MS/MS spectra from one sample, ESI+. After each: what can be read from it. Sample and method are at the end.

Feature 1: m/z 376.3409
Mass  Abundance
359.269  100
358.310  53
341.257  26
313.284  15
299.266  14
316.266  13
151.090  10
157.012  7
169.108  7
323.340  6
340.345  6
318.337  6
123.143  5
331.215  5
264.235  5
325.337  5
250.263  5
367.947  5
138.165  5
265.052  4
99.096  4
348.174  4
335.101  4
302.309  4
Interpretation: Unassigned. Eluted at 1836 s.

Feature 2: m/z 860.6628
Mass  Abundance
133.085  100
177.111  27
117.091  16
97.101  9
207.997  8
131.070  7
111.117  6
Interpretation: Likely formula C44H90O14 ([M+NH4]+, ion C44H94NO14+). Class: Organooxygen compounds. Estimated probability 0.92. Eluted at 1850 s.
Peak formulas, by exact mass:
  m/z 97.101 C7H13+
  m/z 111.117 C8H15+
  m/z 117.091 C6H13O2+
  m/z 131.070 C6H11O3+
  m/z 133.085 C6H13O3+
  m/z 177.111 C8H17O4+
Chance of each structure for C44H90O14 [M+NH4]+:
  CCCCCCCCCCCCCCCCCCOCCOCCOCCOCCOCCOCCOCCOCCOCCOCCOCCOCCOCCO 0.53
  something else 0.47

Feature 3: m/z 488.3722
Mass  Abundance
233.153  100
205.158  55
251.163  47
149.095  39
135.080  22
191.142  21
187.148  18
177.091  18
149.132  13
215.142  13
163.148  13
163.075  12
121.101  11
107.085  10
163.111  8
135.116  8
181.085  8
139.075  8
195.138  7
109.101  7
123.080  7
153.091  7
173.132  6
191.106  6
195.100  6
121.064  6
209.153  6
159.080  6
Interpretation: Likely formula C30H46O4 ([M+NH4]+, ion C30H50NO4+). Estimated probability 0.96. Eluted at 1844 s.
Peak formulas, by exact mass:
  m/z 107.085 C8H11+
  m/z 109.101 C8H13+
  m/z 121.064 C8H9O+
  m/z 121.101 C9H13+
  m/z 123.080 C8H11O+
  m/z 135.080 C9H11O+
  m/z 135.116 C10H15+
  m/z 139.075 C8H11O2+
  m/z 149.095 C10H13O+
  m/z 149.132 C11H17+
  m/z 153.091 C9H13O2+
  m/z 159.080 C11H11O+
  m/z 163.075 C10H11O2+
  m/z 163.111 C11H15O+
  m/z 163.148 C12H19+
  m/z 173.132 C13H17+
  m/z 177.091 C11H13O2+
  m/z 181.085 C10H13O3+
  m/z 187.148 C14H19+
  m/z 191.106 C12H15O2+
  m/z 191.142 C13H19O+
  m/z 195.100 C11H15O3+
  m/z 195.138 C12H19O2+
  m/z 205.158 C14H21O+
  m/z 209.153 C13H21O2+
  m/z 215.142 C15H19O+
  m/z 233.153 C15H21O2+
  m/z 251.163 C15H23O3+

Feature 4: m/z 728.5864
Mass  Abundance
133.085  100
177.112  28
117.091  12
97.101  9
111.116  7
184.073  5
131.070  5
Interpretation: Likely formula C38H78O11 ([M+NH4]+, ion C38H82NO11+). Estimated probability 0.95. Eluted at 1942 s.
Peak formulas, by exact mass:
  m/z 97.101 C7H13+
  m/z 111.116 C8H15+
  m/z 117.091 C6H13O2+
  m/z 131.070 C6H11O3+
Chance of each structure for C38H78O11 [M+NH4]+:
  CCCCCCCCCCCCCCCCCCOCCOCCOCCOCCOCCOCCOCCOCCOCCOCCO 0.61
  something else 0.39

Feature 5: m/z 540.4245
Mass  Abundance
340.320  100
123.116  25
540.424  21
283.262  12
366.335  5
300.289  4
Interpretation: Likely formula C31H57NO6 ([M+H]+, ion C31H58NO6+). Estimated probability 0.92. Eluted at 2007 s.
Peak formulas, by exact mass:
  m/z 123.116 C9H15+
  m/z 283.262 C18H35O2+
  m/z 300.289 C18H38NO2+
  m/z 340.320 C21H42NO2+
  m/z 366.335 C23H44NO2+ (loss of C8H14O4)
  m/z 540.424 C31H58NO6+ (precursor)
Chance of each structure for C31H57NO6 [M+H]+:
  CCCCCCCCCCCCCCCC(=O)OCCN1C(C)(C)CC(OC(=O)CCC(=O)O)CC1(C)C (in silico) 0.22
  something else 0.78

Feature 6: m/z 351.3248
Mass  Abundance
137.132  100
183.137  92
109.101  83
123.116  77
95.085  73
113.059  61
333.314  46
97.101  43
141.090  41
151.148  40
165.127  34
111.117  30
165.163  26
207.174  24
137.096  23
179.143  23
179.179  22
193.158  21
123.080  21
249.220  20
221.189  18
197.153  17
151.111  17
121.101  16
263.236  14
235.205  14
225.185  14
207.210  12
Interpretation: Ion formula C23H43O2+; adduct and structure open. Estimated probability 0.98. Eluted at 2001 s.
Peak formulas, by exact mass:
  m/z 95.085 C7H11+
  m/z 97.101 C7H13+
  m/z 109.101 C8H13+
  m/z 111.117 C8H15+
  m/z 113.059 C6H9O2+
  m/z 121.101 C9H13+
  m/z 123.080 C8H11O+
  m/z 123.116 C9H15+
  m/z 137.096 C9H13O+
  m/z 137.132 C10H17+
  m/z 141.090 C8H13O2+
  m/z 151.111 C10H15O+
  m/z 151.148 C11H19+
  m/z 165.127 C11H17O+ (loss of C12H26O)
  m/z 165.163 C12H21+ (loss of C11H22O2)
  m/z 179.143 C12H19O+ (loss of C11H24O)
  m/z 179.179 C13H23+ (loss of C10H20O2)
  m/z 183.137 C11H19O2+ (loss of C12H24)
  m/z 193.158 C13H21O+ (loss of C10H22O)
  m/z 197.153 C12H21O2+ (loss of C11H22)
  m/z 207.174 C14H23O+ (loss of C9H20O)
  m/z 207.210 C15H27+ (loss of C8H16O2)
  m/z 221.189 C15H25O+ (loss of C8H18O)
  m/z 225.185 C14H25O2+ (loss of C9H18)
  m/z 235.205 C16H27O+ (loss of C7H16O)
  m/z 249.220 C17H29O+ (loss of C6H14O)
  m/z 263.236 C18H31O+ (loss of C5H12O)
  m/z 333.314 C23H41O+ (loss of H2O)

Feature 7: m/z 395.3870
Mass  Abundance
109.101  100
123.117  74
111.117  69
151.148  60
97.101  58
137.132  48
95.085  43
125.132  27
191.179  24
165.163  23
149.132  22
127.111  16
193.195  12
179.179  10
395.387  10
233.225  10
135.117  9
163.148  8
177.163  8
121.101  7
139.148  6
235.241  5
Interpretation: Likely formula C26H50O2 ([M+H]+, ion C26H51O2+). Estimated probability 0.81. Eluted at 1772 s.
Peak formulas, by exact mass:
  m/z 95.085 C7H11+
  m/z 97.101 C7H13+
  m/z 109.101 C8H13+
  m/z 111.117 C8H15+
  m/z 121.101 C9H13+
  m/z 123.117 C9H15+
  m/z 125.132 C9H17+
  m/z 127.111 C8H15O+
  m/z 135.117 C10H15+
  m/z 137.132 C10H17+
  m/z 139.148 C10H19+
  m/z 149.132 C11H17+
  m/z 151.148 C11H19+
  m/z 163.148 C12H19+
  m/z 165.163 C12H21+
  m/z 177.163 C13H21+
  m/z 179.179 C13H23+
  m/z 191.179 C14H23+
  m/z 193.195 C14H25+
  m/z 235.241 C17H31+ (loss of C9H20O2)
  m/z 395.387 C26H51O2+ (precursor)

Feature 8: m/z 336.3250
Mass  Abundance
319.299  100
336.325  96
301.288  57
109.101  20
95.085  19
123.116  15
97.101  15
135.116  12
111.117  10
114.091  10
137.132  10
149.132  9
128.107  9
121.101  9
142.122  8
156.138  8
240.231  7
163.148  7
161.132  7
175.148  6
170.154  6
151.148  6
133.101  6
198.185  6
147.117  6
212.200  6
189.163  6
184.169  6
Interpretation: Ion formula C22H42NO+; adduct and structure open. Estimated probability 0.99. Eluted at 1906 s.
Peak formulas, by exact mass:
  m/z 95.085 C7H11+
  m/z 97.101 C7H13+
  m/z 109.101 C8H13+
  m/z 111.117 C8H15+
  m/z 114.091 C6H12NO+
  m/z 121.101 C9H13+
  m/z 123.116 C9H15+
  m/z 128.107 C7H14NO+
  m/z 133.101 C10H13+
  m/z 135.116 C10H15+
  m/z 137.132 C10H17+ (loss of C12H25NO)
  m/z 142.122 C8H16NO+ (loss of C14H26)
  m/z 147.117 C11H15+ (loss of C11H27NO)
  m/z 149.132 C11H17+ (loss of C11H25NO)
  m/z 151.148 C11H19+ (loss of C11H23NO)
  m/z 156.138 C9H18NO+ (loss of C13H24)
  m/z 161.132 C12H17+ (loss of C10H25NO)
  m/z 163.148 C12H19+ (loss of C10H23NO)
  m/z 170.154 C10H20NO+ (loss of C12H22)
  m/z 175.148 C13H19+ (loss of C9H23NO)
  m/z 184.169 C11H22NO+ (loss of C11H20)
  m/z 198.185 C12H24NO+ (loss of C10H18)
  m/z 212.200 C13H26NO+ (loss of C9H16)
  m/z 240.231 C15H30NO+ (loss of C7H12)
  m/z 301.288 C22H37+ (loss of H2O + NH3)
  m/z 319.299 C22H39O+ (loss of NH3)
  m/z 336.325 C22H42NO+ (precursor)

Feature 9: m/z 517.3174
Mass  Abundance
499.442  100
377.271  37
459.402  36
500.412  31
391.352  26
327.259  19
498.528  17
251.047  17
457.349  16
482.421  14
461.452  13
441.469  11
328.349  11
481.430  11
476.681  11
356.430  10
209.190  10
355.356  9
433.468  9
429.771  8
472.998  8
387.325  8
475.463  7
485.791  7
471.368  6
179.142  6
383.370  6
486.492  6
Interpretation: No annotation. Eluted at 1616 s.

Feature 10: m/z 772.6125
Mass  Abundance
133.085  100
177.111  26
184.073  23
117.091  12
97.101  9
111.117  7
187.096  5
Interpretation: Likely formula C40H82O12 ([M+NH4]+, ion C40H86NO12+). Class: Organooxygen compounds. Estimated probability 0.95. Eluted at 1908 s.
Peak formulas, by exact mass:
  m/z 97.101 C7H13+
  m/z 111.117 C8H15+
  m/z 117.091 C6H13O2+
  m/z 133.085 C6H13O3+
  m/z 177.111 C8H17O4+
  m/z 184.073 C9H12O4+•
  m/z 187.096 C9H15O4+
Chance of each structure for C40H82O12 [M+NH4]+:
  CCCCCCCCCCCCCCCCCCOCCOCCOCCOCCOCCOCCOCCOCCOCCOCCOCCO 0.59
  something else 0.41

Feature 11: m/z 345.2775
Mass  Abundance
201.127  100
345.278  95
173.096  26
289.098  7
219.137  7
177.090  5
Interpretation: Ion formula C23H37O2+; adduct and structure open. Estimated probability 0.97. Eluted at 1784 s.
Peak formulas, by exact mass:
  m/z 173.096 C12H13O+ (loss of C11H24O)
  m/z 177.090 C11H13O2+ (loss of C12H24)
  m/z 201.127 C14H17O+ (loss of C9H20O)
  m/z 219.137 C14H19O2+ (loss of C9H18)
  m/z 345.278 C23H37O2+ (precursor)

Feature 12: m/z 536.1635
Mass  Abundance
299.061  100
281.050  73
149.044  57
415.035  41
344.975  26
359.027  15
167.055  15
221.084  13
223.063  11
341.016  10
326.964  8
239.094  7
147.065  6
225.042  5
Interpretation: Unknown. Eluted at 1662 s.

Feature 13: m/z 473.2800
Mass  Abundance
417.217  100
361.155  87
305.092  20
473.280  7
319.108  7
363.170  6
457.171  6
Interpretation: Likely formula C28H41O4P ([M+H]+, ion C28H42O4P+). Estimated probability 0.92. Eluted at 1761 s.
Peak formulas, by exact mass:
  m/z 305.092 C16H18O4P+ (loss of C12H24)
  m/z 319.108 C17H20O4P+ (loss of C11H22)
  m/z 361.155 C20H26O4P+ (loss of C8H16)
  m/z 363.170 C20H28O4P+ (loss of C8H14)
  m/z 417.217 C24H34O4P+ (loss of C4H8)
  m/z 473.280 C28H42O4P+ (precursor)
Chance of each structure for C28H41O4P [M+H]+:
  CC(C)(C)c1cc2c(c(C(C)(C)C)c1)OP(=O)(O)Oc1c-2cc(C(C)(C)C)cc1C(C)(C)C 0.40
  CCCc1cc2c(c(C(C)(C)C)c1)OP(=O)(O)Oc1c(cc(CCC)cc1C(C)(C)C)CC2 0.03
  something else 0.57

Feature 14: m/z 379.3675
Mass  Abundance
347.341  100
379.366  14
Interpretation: Best ion formula, uncertain: C24H47N2O+. Estimated probability 0.66. Eluted at 1991 s.
Peak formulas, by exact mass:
  m/z 347.341 C23H43N2+ (loss of CH4O)
  m/z 379.366 C24H47N2O+ (precursor)

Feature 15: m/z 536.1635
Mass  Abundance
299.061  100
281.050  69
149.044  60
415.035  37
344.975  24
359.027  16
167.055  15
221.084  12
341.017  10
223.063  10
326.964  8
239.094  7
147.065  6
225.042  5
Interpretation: Unassigned. Eluted at 1806 s.

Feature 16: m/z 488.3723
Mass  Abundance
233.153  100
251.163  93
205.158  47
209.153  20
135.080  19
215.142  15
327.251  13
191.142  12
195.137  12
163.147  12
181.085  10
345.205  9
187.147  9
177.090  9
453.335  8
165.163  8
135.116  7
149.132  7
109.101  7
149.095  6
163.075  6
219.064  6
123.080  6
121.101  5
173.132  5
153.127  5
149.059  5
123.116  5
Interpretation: Likely formula C30H46O4 ([M+NH4]+, ion C30H50NO4+). Estimated probability 0.98. Eluted at 1907 s.
Peak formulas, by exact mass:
  m/z 109.101 C8H13+
  m/z 121.101 C9H13+
  m/z 123.080 C8H11O+
  m/z 123.116 C9H15+
  m/z 135.080 C9H11O+
  m/z 135.116 C10H15+
  m/z 149.059 C9H9O2+
  m/z 149.095 C10H13O+
  m/z 149.132 C11H17+
  m/z 153.127 C10H17O+
  m/z 163.075 C10H11O2+
  m/z 163.147 C12H19+
  m/z 165.163 C12H21+
  m/z 173.132 C13H17+
  m/z 177.090 C11H13O2+
  m/z 181.085 C10H13O3+
  m/z 187.147 C14H19+
  m/z 191.142 C13H19O+
  m/z 195.137 C12H19O2+
  m/z 205.158 C14H21O+
  m/z 209.153 C13H21O2+
  m/z 215.142 C15H19O+
  m/z 219.064 C12H11O4+
  m/z 233.153 C15H21O2+
  m/z 251.163 C15H23O3+
  m/z 327.251 C19H35O4+ (loss of C11H15N)
  m/z 345.205 C21H29O4+ (loss of C9H21N)
  m/z 453.335 C30H45O3+ (loss of H2O + NH3)

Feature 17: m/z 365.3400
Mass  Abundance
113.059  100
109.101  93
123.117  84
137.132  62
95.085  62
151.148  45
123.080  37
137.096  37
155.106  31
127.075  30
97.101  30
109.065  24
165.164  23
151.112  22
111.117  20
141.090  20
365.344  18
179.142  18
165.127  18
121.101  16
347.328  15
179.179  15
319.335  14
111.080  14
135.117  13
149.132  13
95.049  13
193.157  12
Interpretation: Ion formula C24H45O2+; adduct and structure open. Estimated probability 0.96. Eluted at 2132 s.
Peak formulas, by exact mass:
  m/z 95.049 C6H7O+
  m/z 95.085 C7H11+
  m/z 97.101 C7H13+
  m/z 109.065 C7H9O+
  m/z 109.101 C8H13+
  m/z 111.080 C7H11O+
  m/z 111.117 C8H15+
  m/z 113.059 C6H9O2+
  m/z 121.101 C9H13+
  m/z 123.080 C8H11O+
  m/z 123.117 C9H15+
  m/z 127.075 C7H11O2+
  m/z 135.117 C10H15+
  m/z 137.096 C9H13O+
  m/z 137.132 C10H17+
  m/z 141.090 C8H13O2+
  m/z 149.132 C11H17+
  m/z 151.112 C10H15O+
  m/z 151.148 C11H19+
  m/z 155.106 C9H15O2+
  m/z 165.127 C11H17O+
  m/z 165.164 C12H21+
  m/z 179.142 C12H19O+ (loss of C12H26O)
  m/z 179.179 C13H23+ (loss of C11H22O2)
  m/z 193.157 C13H21O+ (loss of C11H24O)
  m/z 319.335 C23H43+ (loss of CH2O2)
  m/z 347.328 C24H43O+ (loss of H2O)
  m/z 365.344 C24H45O2+ (precursor)

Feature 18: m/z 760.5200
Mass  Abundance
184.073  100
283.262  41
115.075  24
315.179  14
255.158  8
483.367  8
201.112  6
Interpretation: Level 3: PC O-36:8 | C44H74NO7P | [M+H]+. Eluted at 1938 s.
Peak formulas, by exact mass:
  m/z 115.075 C6H11O2+
  m/z 184.073 C5H15NO4P+
  m/z 201.112 C10H17O4+
  m/z 255.158 C14H23O4+
  m/z 283.262 C18H35O2+

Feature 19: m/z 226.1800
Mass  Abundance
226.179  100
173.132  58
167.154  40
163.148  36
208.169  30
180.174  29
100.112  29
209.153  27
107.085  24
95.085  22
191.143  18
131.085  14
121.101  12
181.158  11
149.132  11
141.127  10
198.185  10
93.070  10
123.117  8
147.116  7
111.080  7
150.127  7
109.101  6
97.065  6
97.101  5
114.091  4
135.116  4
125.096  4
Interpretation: Ion formula C13H24NO2+; adduct and structure open. Estimated probability 1.00. Eluted at 1690 s.
Peak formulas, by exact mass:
  m/z 93.070 C7H9+ (loss of C6H15NO2)
  m/z 95.085 C7H11+ (loss of C6H13NO2)
  m/z 97.065 C6H9O+ (loss of C7H15NO)
  m/z 97.101 C7H13+ (loss of C6H11NO2)
  m/z 100.112 C6H14N+ (loss of C7H10O2)
  m/z 107.085 C8H11+ (loss of C5H13NO2)
  m/z 109.101 C8H13+ (loss of C5H11NO2)
  m/z 111.080 C7H11O+ (loss of C6H13NO)
  m/z 114.091 C6H12NO+ (loss of C7H12O)
  m/z 121.101 C9H13+ (loss of C4H11NO2)
  m/z 123.117 C9H15+ (loss of C4H9NO2)
  m/z 125.096 C8H13O+ (loss of C5H11NO)
  m/z 131.085 C10H11+ (loss of C3H13NO2)
  m/z 135.116 C10H15+ (loss of C3H9NO2)
  m/z 141.127 C9H17O+ (loss of C4H7NO)
  m/z 147.116 C11H15+ (loss of C2H9NO2)
  m/z 149.132 C11H17+ (loss of C2H7NO2)
  m/z 150.127 C10H16N+ (loss of C3H8O2)
  m/z 163.148 C12H19+ (loss of CH5NO2)
  m/z 173.132 C13H17+ (loss of 2 H2O + NH3)
  m/z 180.174 C12H22N+ (loss of CH2O2)
  m/z 181.158 C12H21O+ (loss of CH3NO)
  m/z 191.143 C13H19O+ (loss of H2O + NH3)
  m/z 198.185 C12H24NO+ (loss of CO)
  m/z 208.169 C13H22NO+ (loss of H2O)
  m/z 209.153 C13H21O2+ (loss of NH3)
  m/z 226.179 C13H24NO2+ (precursor)

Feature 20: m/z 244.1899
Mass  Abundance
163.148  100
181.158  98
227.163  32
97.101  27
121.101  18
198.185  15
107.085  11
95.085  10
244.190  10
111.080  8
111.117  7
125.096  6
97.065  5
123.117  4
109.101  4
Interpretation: Ion formula C13H26NO3+; adduct and structure open. Estimated probability 1.00. Eluted at 1678 s.
Peak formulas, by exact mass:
  m/z 95.085 C7H11+ (loss of C6H15NO3)
  m/z 97.065 C6H9O+ (loss of C7H17NO2)
  m/z 97.101 C7H13+ (loss of C6H13NO3)
  m/z 107.085 C8H11+ (loss of C5H15NO3)
  m/z 109.101 C8H13+ (loss of C5H13NO3)
  m/z 111.080 C7H11O+ (loss of C6H15NO2)
  m/z 111.117 C8H15+ (loss of C5H11NO3)
  m/z 121.101 C9H13+ (loss of C4H13NO3)
  m/z 123.117 C9H15+ (loss of C4H11NO3)
  m/z 125.096 C8H13O+ (loss of C5H13NO2)
  m/z 163.148 C12H19+ (loss of CH7NO3)
  m/z 181.158 C12H21O+ (loss of CH5NO2)
  m/z 198.185 C12H24NO+ (loss of CH2O2)
  m/z 227.163 C13H23O3+ (loss of NH3)
  m/z 244.190 C13H26NO3+ (precursor)

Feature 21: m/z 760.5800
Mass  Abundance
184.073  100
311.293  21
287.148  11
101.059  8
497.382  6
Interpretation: Lipid: PC 34:1 (C42H82NO8P, [M+H]+). Sum composition; the individual chains are not resolved. Eluted at 2182 s.
Peak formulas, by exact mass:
  m/z 101.059 C5H9O2+
  m/z 184.073 C5H15NO4P+
  m/z 311.293 C20H39O2+

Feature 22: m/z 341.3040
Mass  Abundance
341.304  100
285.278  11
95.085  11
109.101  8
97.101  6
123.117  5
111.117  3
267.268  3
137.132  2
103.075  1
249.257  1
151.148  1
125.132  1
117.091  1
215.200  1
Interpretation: Ion formula C21H41O3+; adduct and structure open. Estimated probability 1.00. Eluted at 1831 s.
Peak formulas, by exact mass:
  m/z 95.085 C7H11+
  m/z 97.101 C7H13+
  m/z 103.075 C5H11O2+
  m/z 109.101 C8H13+
  m/z 111.117 C8H15+
  m/z 117.091 C6H13O2+
  m/z 123.117 C9H15+
  m/z 125.132 C9H17+
  m/z 137.132 C10H17+
  m/z 151.148 C11H19+ (loss of C10H22O3)
  m/z 215.200 C13H27O2+ (loss of C8H14O)
  m/z 249.257 C18H33+ (loss of C3H8O3)
  m/z 267.268 C18H35O+ (loss of C3H6O2)
  m/z 285.278 C18H37O2+ (loss of C3H4O)
  m/z 341.304 C21H41O3+ (precursor)

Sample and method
Organism: Homo sapiens
Mass spectrometer: LTQ Orbitrap Velos
Material: primary lung fibroblasts
Time: 0 h
Treatment: icMERS-CoV infection
Method: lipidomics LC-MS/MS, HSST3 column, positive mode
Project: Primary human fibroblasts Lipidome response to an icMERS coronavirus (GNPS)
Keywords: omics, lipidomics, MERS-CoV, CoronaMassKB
